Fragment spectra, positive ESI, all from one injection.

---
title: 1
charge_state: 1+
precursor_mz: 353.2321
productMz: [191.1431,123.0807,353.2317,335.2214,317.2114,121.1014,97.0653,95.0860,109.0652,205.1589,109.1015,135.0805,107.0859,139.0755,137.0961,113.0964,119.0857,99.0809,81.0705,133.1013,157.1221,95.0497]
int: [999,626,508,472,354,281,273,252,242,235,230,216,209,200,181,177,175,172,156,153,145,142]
Ion formula C20H33O5+; adduct and structure open. (p = 1.00). RT 503 s.
Peaks:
81.0705 = C6H9+
95.0497 = C6H7O+
95.0860 = C7H11+
97.0653 = C6H9O+
99.0809 = C6H11O+
107.0859 = C8H11+
109.0652 = C7H9O+
109.1015 = C8H13+
113.0964 = C7H13O+
119.0857 = C9H11+
139.0755 = C8H11O2+
157.1221 = C9H17O2+
191.1431 = C13H19O+
205.1589 = C14H21O+
317.2114 = C20H29O3+ (2 H2O lost)
353.2317 = C20H33O5+ (precursor)

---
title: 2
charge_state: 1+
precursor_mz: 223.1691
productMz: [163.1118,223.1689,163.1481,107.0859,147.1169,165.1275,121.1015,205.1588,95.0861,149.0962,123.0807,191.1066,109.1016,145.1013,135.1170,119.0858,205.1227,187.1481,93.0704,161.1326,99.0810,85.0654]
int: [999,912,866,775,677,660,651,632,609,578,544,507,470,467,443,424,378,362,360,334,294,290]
Ion formula C14H23O2+; adduct and structure open. (p = 1.00). RT 509 s.
Peaks:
85.0654 = C5H9O+
93.0704 = C7H9+
95.0861 = C7H11+
99.0810 = C6H11O+
107.0859 = C8H11+
109.1016 = C8H13+
119.0858 = C9H11+
135.1170 = C10H15+ (C4H8O2 lost)
147.1169 = C11H15+ (C3H8O2 lost)
149.0962 = C10H13O+ (C4H10O lost)
161.1326 = C12H17+ (C2H6O2 lost)
163.1118 = C11H15O+ (C3H8O lost)
163.1481 = C12H19+ (C2H4O2 lost)
165.1275 = C11H17O+ (C3H6O lost)
187.1481 = C14H19+ (2 H2O lost)
205.1588 = C14H21O+ (H2O lost)
223.1689 = C14H23O2+ (precursor)

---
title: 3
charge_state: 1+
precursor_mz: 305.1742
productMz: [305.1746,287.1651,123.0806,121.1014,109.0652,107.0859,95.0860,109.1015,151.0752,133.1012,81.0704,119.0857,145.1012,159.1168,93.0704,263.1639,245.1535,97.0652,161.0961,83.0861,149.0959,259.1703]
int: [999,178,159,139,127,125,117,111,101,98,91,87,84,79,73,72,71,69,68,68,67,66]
Ion formula C18H25O4+; adduct and structure open. (p = 1.00). RT 538 s.
Peaks:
81.0704 = C6H9+
83.0861 = C6H11+
93.0704 = C7H9+
95.0860 = C7H11+
97.0652 = C6H9O+
107.0859 = C8H11+
109.0652 = C7H9O+
109.1015 = C8H13+
119.0857 = C9H11+
149.0959 = C10H13O+
151.0752 = C9H11O2+
159.1168 = C12H15+
161.0961 = C11H13O+
259.1703 = C17H23O2+ (CH2O2 lost)
287.1651 = C18H23O3+ (H2O lost)
305.1746 = C18H25O4+ (precursor)

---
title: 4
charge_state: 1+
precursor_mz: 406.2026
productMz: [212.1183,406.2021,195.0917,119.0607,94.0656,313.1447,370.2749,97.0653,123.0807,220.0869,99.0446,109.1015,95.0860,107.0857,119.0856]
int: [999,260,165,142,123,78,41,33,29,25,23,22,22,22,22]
Ion formula C26H24N5+; adduct and structure open. Likely class: Benzene and substituted derivatives. (p = 0.98). RT 534 s.
Peaks:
94.0656 = C6H8N+
119.0607 = C7H7N2+
195.0917 = C13H11N2+
212.1183 = C13H14N3+
406.2021 = C26H24N5+ (precursor)

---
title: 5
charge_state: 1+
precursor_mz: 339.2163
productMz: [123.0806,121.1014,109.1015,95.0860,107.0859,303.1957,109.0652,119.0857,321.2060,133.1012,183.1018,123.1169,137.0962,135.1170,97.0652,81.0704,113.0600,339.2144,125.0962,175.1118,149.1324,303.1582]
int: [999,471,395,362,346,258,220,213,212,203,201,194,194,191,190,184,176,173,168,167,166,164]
Ion formula C19H31O5+; adduct and structure open. (p = 0.99). RT 531 s.
Peaks:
81.0704 = C6H9+
95.0860 = C7H11+
97.0652 = C6H9O+
107.0859 = C8H11+
109.0652 = C7H9O+
109.1015 = C8H13+
113.0600 = C6H9O2+
119.0857 = C9H11+
123.1169 = C9H15+
125.0962 = C8H13O+
135.1170 = C10H15+
149.1324 = C11H17+
175.1118 = C12H15O+
183.1018 = C10H15O3+
303.1957 = C19H27O3+ (2 H2O lost)
339.2144 = C19H31O5+ (precursor)

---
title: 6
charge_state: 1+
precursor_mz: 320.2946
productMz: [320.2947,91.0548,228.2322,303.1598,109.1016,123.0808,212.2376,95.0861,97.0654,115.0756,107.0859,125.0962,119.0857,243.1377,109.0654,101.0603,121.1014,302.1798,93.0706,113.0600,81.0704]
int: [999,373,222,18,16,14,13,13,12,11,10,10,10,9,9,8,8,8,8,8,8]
Ion formula C21H38NO+; adduct and structure open. Likely class: Benzene and substituted derivatives. (p = 1.00). RT 456 s.
Peaks:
91.0548 = C7H7+
109.1016 = C8H13+
228.2322 = C14H30NO+ (C7H8 lost)
320.2947 = C21H38NO+ (precursor)
Ranked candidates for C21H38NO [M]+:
benzyl-(2-hydroxydodecyl)-dimethylazanium, CCCCCCCCCCC(O)C[N+](C)(C)Cc1ccccc1, p=0.18
benzyl-(12-hydroxydodecyl)-dimethylazanium, C[N+](C)(CCCCCCCCCCCCO)Cc1ccccc1, p=0.12
benzyl-(11-hydroxydodecyl)-dimethylazanium, CC(O)CCCCCCCCCC[N+](C)(C)Cc1ccccc1, p=0.05
something else, p=0.65

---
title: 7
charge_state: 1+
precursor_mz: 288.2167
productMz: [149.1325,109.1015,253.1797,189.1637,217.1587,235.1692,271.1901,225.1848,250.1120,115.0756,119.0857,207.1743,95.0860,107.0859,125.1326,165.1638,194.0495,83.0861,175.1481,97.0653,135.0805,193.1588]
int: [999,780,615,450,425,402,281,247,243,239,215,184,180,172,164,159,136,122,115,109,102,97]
Likely formula C15H26O4 ([M+NH4]+, ion C15H30NO4+). (p = 0.98). RT 455 s.
Peaks:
83.0861 = C6H11+
95.0860 = C7H11+
97.0653 = C6H9O+
107.0859 = C8H11+
109.1015 = C8H13+
115.0756 = C6H11O2+
119.0857 = C9H11+
125.1326 = C9H17+
149.1325 = C11H17+
165.1638 = C12H21+
175.1481 = C13H19+
189.1637 = C14H21+ (CH9NO4 lost)
193.1588 = C13H21O+ (C2H9NO3 lost)
207.1743 = C14H23O+ (CH7NO3 lost)
217.1587 = C15H21O+ (H9NO3 lost)
225.1848 = C14H25O2+ (CH5NO2 lost)
235.1692 = C15H23O2+ (2 H2O + NH3 lost)

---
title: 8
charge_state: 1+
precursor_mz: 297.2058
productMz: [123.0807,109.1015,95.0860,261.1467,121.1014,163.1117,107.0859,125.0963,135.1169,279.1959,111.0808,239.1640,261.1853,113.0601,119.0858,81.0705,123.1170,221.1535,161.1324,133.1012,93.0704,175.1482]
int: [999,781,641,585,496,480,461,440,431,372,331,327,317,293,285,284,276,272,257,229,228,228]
Ion formula probably C17H29O4+. (p = 0.79). RT 544 s.
Peaks:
81.0705 = C6H9+
93.0704 = C7H9+
95.0860 = C7H11+
107.0859 = C8H11+
109.1015 = C8H13+
111.0808 = C7H11O+
113.0601 = C6H9O2+
119.0858 = C9H11+
123.1170 = C9H15+
125.0963 = C8H13O+
135.1169 = C10H15+
161.1324 = C12H17+
163.1117 = C11H15O+
175.1482 = C13H19+
221.1535 = C14H21O2+ (C3H8O2 lost)
261.1853 = C17H25O2+ (2 H2O lost)
279.1959 = C17H27O3+ (H2O lost)

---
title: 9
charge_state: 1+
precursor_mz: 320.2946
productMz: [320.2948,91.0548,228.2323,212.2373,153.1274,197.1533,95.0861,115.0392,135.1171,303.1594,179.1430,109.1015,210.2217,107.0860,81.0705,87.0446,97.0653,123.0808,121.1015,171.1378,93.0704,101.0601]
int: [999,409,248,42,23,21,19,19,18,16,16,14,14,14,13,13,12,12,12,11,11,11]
Ion formula C21H38NO+; adduct and structure open. Likely class: Benzene and substituted derivatives. (p = 1.00). RT 482 s.
Peaks:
91.0548 = C7H7+
95.0861 = C7H11+
135.1171 = C10H15+
153.1274 = C10H17O+
212.2373 = C14H30N+
228.2323 = C14H30NO+ (C7H8 lost)
320.2948 = C21H38NO+ (precursor)
Ranked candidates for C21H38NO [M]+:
benzyl-(2-hydroxydodecyl)-dimethylazanium, CCCCCCCCCCC(O)C[N+](C)(C)Cc1ccccc1, p=0.18
benzyl-(12-hydroxydodecyl)-dimethylazanium, C[N+](C)(CCCCCCCCCCCCO)Cc1ccccc1, p=0.12
benzyl-(11-hydroxydodecyl)-dimethylazanium, CC(O)CCCCCCCCCC[N+](C)(C)Cc1ccccc1, p=0.05
something else, p=0.65

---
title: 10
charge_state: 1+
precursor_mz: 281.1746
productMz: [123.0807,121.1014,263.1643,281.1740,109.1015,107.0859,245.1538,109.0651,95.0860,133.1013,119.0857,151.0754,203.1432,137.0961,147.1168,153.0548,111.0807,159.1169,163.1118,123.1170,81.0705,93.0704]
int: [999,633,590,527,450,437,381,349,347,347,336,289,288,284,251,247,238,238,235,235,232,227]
No confident match or formula. RT 479 s.

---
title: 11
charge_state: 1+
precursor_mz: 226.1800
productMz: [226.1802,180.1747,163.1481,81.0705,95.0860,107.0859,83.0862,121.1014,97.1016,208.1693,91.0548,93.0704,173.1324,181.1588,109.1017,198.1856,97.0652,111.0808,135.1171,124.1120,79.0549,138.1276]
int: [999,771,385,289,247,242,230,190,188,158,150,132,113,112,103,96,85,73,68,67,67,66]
Ion formula C13H24NO2+; adduct and structure open. (p = 1.00). RT 541 s.
Peaks:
79.0549 = C6H7+
81.0705 = C6H9+
83.0862 = C6H11+
91.0548 = C7H7+
93.0704 = C7H9+
95.0860 = C7H11+
97.0652 = C6H9O+
97.1016 = C7H13+
107.0859 = C8H11+
109.1017 = C8H13+
111.0808 = C7H11O+
124.1120 = C8H14N+
135.1171 = C10H15+ (C3H9NO2 lost)
138.1276 = C9H16N+ (C4H8O2 lost)
163.1481 = C12H19+ (CH5NO2 lost)
173.1324 = C13H17+ (2 H2O + NH3 lost)
180.1747 = C12H22N+ (CH2O2 lost)
181.1588 = C12H21O+ (CH3NO lost)
198.1856 = C12H24NO+ (CO lost)
226.1802 = C13H24NO2+ (precursor)
Ranked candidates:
13-amino-13-oxotridecanoic acid, NC(=O)CCCCCCCCCCCC(=O)O as [M+H-H2O]+ (in silico), p=0.09
azacyclotetradecane-2,14-dione, O=C1CCCCCCCCCCCC(=O)N1 as [M+H]+, p=0.03
12-(methylamino)-12-oxododecanoic acid, CNC(=O)CCCCCCCCCCC(=O)O as [M+H-H2O]+, p=0.03
something else, p=0.85

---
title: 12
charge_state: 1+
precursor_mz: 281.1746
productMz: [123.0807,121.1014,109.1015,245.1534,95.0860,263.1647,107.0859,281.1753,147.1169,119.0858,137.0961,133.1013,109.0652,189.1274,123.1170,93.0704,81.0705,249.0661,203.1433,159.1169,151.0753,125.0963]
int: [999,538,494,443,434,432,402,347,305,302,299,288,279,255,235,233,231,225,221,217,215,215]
Level 3: related to the [M+H-H2O]+ ion of Dihydroartemisinin, CC1CCC2C(C)C(O)OC3OC4(C)CCC1C32OO4, with +CH2 (+14.0157 Da). Ion formula C16H25O4+. The link is tentative. RT 509 s.
Peaks:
81.0705 = C6H9+
93.0704 = C7H9+
95.0860 = C7H11+
107.0859 = C8H11+
109.0652 = C7H9O+
109.1015 = C8H13+
119.0858 = C9H11+
125.0963 = C8H13O+
147.1169 = C11H15+
151.0753 = C9H11O2+
159.1169 = C12H15+
189.1274 = C13H17O+ (C3H8O3 lost)
203.1433 = C14H19O+ (C2H6O3 lost)
263.1647 = C16H23O3+ (H2O lost)
281.1753 = C16H25O4+ (precursor)

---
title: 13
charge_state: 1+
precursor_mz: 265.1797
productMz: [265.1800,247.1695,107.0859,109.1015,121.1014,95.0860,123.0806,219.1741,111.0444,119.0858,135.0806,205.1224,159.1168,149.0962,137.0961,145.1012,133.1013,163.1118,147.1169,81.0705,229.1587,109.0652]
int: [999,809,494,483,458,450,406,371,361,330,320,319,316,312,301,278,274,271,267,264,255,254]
Ion formula C16H25O3+; adduct and structure open. (p = 1.00). RT 537 s.
Peaks:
81.0705 = C6H9+
95.0860 = C7H11+
107.0859 = C8H11+
109.0652 = C7H9O+
109.1015 = C8H13+
111.0444 = C6H7O2+
119.0858 = C9H11+
147.1169 = C11H15+
149.0962 = C10H13O+
159.1168 = C12H15+
163.1118 = C11H15O+
205.1224 = C13H17O2+ (C3H8O lost)
229.1587 = C16H21O+ (2 H2O lost)
247.1695 = C16H23O2+ (H2O lost)
265.1800 = C16H25O3+ (precursor)

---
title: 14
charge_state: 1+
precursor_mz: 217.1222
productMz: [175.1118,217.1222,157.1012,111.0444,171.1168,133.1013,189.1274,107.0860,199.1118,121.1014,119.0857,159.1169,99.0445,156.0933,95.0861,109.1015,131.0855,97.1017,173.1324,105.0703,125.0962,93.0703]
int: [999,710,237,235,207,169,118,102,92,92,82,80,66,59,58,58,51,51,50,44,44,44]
Ion formula C14H17O2+; adduct and structure open. (p = 1.00). RT 534 s.
Peaks:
93.0703 = C7H9+
95.0861 = C7H11+
97.1017 = C7H13+
99.0445 = C5H7O2+
105.0703 = C8H9+
107.0860 = C8H11+
109.1015 = C8H13+
111.0444 = C6H7O2+
119.0857 = C9H11+ (C5H6O2 lost)
125.0962 = C8H13O+ (C6H4O lost)
131.0855 = C10H11+ (C4H6O2 lost)
157.1012 = C12H13+ (C2H4O2 lost)
159.1169 = C12H15+ (C2H2O2 lost)
171.1168 = C13H15+ (CH2O2 lost)
173.1324 = C13H17+ (CO2 lost)
175.1118 = C12H15O+ (C2H2O lost)
189.1274 = C13H17O+ (CO lost)
199.1118 = C14H15O+ (H2O lost)
217.1222 = C14H17O2+ (precursor)

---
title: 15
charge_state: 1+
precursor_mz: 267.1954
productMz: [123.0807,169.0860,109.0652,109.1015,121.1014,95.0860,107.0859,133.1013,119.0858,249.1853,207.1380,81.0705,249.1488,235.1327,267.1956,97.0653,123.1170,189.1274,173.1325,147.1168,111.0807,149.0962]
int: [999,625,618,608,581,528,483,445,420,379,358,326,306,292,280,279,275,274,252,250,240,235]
Ion formula C16H27O3+; adduct and structure open. (p = 1.00). RT 523 s.
Peaks:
81.0705 = C6H9+
95.0860 = C7H11+
97.0653 = C6H9O+
107.0859 = C8H11+
109.0652 = C7H9O+
109.1015 = C8H13+
111.0807 = C7H11O+
119.0858 = C9H11+
123.1170 = C9H15+
147.1168 = C11H15+
149.0962 = C10H13O+
169.0860 = C9H13O3+ (C7H14 lost)
173.1325 = C13H17+ (C3H10O3 lost)
189.1274 = C13H17O+ (C3H10O2 lost)
207.1380 = C13H19O2+ (C3H8O lost)
249.1853 = C16H25O2+ (H2O lost)
267.1956 = C16H27O3+ (precursor)

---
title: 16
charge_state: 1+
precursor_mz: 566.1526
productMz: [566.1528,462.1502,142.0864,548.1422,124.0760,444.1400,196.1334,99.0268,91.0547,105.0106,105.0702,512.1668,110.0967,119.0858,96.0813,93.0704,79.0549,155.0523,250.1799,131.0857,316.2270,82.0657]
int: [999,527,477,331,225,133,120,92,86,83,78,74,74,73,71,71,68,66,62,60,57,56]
Formula only (level 4): C27H22ClF2N7O3, [M+H]+. RT 477 s.
Peaks:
82.0657 = C5H8N+
91.0547 = C7H7+
96.0813 = C6H10N+
105.0702 = C8H9+
110.0967 = C7H12N+
119.0858 = C9H11+
124.0760 = C7H10NO+
131.0857 = C10H11+
142.0864 = C7H12NO2+
155.0523 = C5H9F2O3+
512.1668 = C27H20F2N7O2+ (H3ClO lost)
548.1422 = C27H21ClF2N7O2+ (H2O lost)
566.1528 = C27H23ClF2N7O3+ (precursor)

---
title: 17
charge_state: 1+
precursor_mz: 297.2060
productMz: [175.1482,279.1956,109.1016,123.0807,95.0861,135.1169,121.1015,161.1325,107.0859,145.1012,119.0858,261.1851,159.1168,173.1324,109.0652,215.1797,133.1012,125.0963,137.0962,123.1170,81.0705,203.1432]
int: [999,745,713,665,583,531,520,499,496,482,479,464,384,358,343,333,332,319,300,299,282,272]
Ion formula C17H29O4+; adduct and structure open. (p = 0.97). RT 511 s.
Peaks:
81.0705 = C6H9+
95.0861 = C7H11+
107.0859 = C8H11+
109.0652 = C7H9O+
109.1016 = C8H13+
119.0858 = C9H11+
123.1170 = C9H15+
125.0963 = C8H13O+
135.1169 = C10H15+
159.1168 = C12H15+
161.1325 = C12H17+
175.1482 = C13H19+
203.1432 = C14H19O+ (C3H10O3 lost)
215.1797 = C16H23+ (CH6O4 lost)
261.1851 = C17H25O2+ (2 H2O lost)
279.1956 = C17H27O3+ (H2O lost)

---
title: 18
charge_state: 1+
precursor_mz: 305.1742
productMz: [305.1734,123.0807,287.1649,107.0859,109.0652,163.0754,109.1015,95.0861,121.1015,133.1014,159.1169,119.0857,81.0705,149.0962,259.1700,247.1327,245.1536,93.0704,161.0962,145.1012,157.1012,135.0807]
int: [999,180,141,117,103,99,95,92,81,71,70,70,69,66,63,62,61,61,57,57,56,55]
Not annotated. RT 516 s.

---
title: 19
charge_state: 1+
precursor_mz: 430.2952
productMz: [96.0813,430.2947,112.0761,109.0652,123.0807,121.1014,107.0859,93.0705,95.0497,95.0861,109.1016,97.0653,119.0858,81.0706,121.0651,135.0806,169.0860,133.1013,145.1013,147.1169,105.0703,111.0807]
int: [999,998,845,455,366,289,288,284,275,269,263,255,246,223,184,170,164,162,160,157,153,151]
Ion formula C26H40NO4+; adduct and structure open. (p = 1.00). RT 495 s.
Peaks:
81.0706 = C6H9+
93.0705 = C7H9+
95.0497 = C6H7O+
95.0861 = C7H11+
96.0813 = C6H10N+
97.0653 = C6H9O+
105.0703 = C8H9+
107.0859 = C8H11+
109.0652 = C7H9O+
109.1016 = C8H13+
111.0807 = C7H11O+
112.0761 = C6H10NO+
119.0858 = C9H11+
121.0651 = C8H9O+
147.1169 = C11H15+
169.0860 = C9H13O3+
430.2947 = C26H40NO4+ (precursor)

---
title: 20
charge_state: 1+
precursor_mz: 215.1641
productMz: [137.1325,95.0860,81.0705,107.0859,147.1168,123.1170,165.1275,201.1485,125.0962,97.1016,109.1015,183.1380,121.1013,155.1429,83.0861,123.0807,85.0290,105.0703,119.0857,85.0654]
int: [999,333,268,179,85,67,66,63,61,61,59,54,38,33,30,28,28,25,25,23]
Likely formula C12H22O3 ([M+H]+, ion C12H23O3+). (p = 0.96). RT 541 s.
Peaks:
81.0705 = C6H9+
95.0860 = C7H11+
97.1016 = C7H13+
107.0859 = C8H11+
109.1015 = C8H13+
123.1170 = C9H15+ (C3H8O3 lost)
125.0962 = C8H13O+ (C4H10O2 lost)
137.1325 = C10H17+ (C2H6O3 lost)
147.1168 = C11H15+ (CH8O3 lost)
165.1275 = C11H17O+ (CH6O2 lost)
183.1380 = C11H19O2+ (CH4O lost)
201.1485 = C11H21O3+ (CH2 lost)

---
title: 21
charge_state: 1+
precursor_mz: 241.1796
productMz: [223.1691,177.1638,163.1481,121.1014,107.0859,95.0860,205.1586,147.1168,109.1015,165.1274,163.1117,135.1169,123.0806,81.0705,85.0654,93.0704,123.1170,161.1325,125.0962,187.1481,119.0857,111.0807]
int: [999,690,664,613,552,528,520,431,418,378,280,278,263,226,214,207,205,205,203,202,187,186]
Likely formula C14H24O3 ([M+H]+, ion C14H25O3+). (p = 0.92). RT 512 s.
Peaks:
81.0705 = C6H9+
85.0654 = C5H9O+
93.0704 = C7H9+
95.0860 = C7H11+
107.0859 = C8H11+
109.1015 = C8H13+
111.0807 = C7H11O+
119.0857 = C9H11+
123.1170 = C9H15+
125.0962 = C8H13O+
135.1169 = C10H15+
147.1168 = C11H15+ (C3H10O3 lost)
161.1325 = C12H17+ (C2H8O3 lost)
163.1117 = C11H15O+ (C3H10O2 lost)
163.1481 = C12H19+ (C2H6O3 lost)
165.1274 = C11H17O+ (C3H8O2 lost)
177.1638 = C13H21+ (CH2O2 + H2O lost)
187.1481 = C14H19+ (3 H2O lost)
205.1586 = C14H21O+ (2 H2O lost)
223.1691 = C14H23O2+ (H2O lost)

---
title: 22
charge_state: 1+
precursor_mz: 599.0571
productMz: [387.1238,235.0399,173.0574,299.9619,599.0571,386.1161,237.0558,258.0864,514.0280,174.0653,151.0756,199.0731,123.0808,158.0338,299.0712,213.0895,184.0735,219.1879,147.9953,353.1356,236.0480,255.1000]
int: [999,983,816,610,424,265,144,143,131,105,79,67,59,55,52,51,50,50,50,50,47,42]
No confident match or formula. RT 520 s.

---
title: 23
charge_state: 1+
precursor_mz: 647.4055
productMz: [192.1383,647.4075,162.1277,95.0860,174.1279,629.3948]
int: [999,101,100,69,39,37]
Formula C32H51FN8O5 ([M+H]+), rings plus double bonds: 11. No structure assigned. RT 513 s.
Peaks:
95.0860 = C7H11+
162.1277 = C11H16N+
647.4075 = C32H52FN8O5+ (precursor)

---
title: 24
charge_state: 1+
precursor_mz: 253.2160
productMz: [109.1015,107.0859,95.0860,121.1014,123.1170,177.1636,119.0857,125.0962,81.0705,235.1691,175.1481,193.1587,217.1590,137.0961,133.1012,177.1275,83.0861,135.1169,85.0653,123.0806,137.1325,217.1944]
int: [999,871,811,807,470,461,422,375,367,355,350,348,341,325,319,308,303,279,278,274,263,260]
Ion formula C16H29O2+; adduct and structure open. (p = 0.98). RT 534 s.
Peaks:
81.0705 = C6H9+
83.0861 = C6H11+
85.0653 = C5H9O+
95.0860 = C7H11+
107.0859 = C8H11+
109.1015 = C8H13+
119.0857 = C9H11+
123.1170 = C9H15+
125.0962 = C8H13O+
135.1169 = C10H15+
137.1325 = C10H17+
175.1481 = C13H19+ (C3H10O2 lost)
177.1636 = C13H21+ (C3H8O2 lost)
193.1587 = C13H21O+ (C3H8O lost)

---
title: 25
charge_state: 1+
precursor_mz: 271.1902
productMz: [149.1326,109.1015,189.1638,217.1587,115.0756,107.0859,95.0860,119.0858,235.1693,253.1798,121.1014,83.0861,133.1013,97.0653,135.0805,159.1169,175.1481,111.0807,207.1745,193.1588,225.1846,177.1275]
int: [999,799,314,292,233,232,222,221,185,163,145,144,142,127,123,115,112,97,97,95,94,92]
Likely formula C15H26O4 ([M+H]+, ion C15H27O4+). (p = 0.92). RT 460 s.
Peaks:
83.0861 = C6H11+
95.0860 = C7H11+
97.0653 = C6H9O+
107.0859 = C8H11+
109.1015 = C8H13+
111.0807 = C7H11O+
115.0756 = C6H11O2+
119.0858 = C9H11+
149.1326 = C11H17+
159.1169 = C12H15+
175.1481 = C13H19+ (C2H8O4 lost)
177.1275 = C12H17O+ (C3H10O3 lost)
189.1638 = C14H21+ (CH6O4 lost)
193.1588 = C13H21O+ (C2H6O3 lost)
207.1745 = C14H23O+ (CH2O2 + H2O lost)
217.1587 = C15H21O+ (3 H2O lost)
235.1693 = C15H23O2+ (2 H2O lost)
253.1798 = C15H25O3+ (H2O lost)

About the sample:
Source given for the study: environmental samples
Instrument: Q Exactive
Run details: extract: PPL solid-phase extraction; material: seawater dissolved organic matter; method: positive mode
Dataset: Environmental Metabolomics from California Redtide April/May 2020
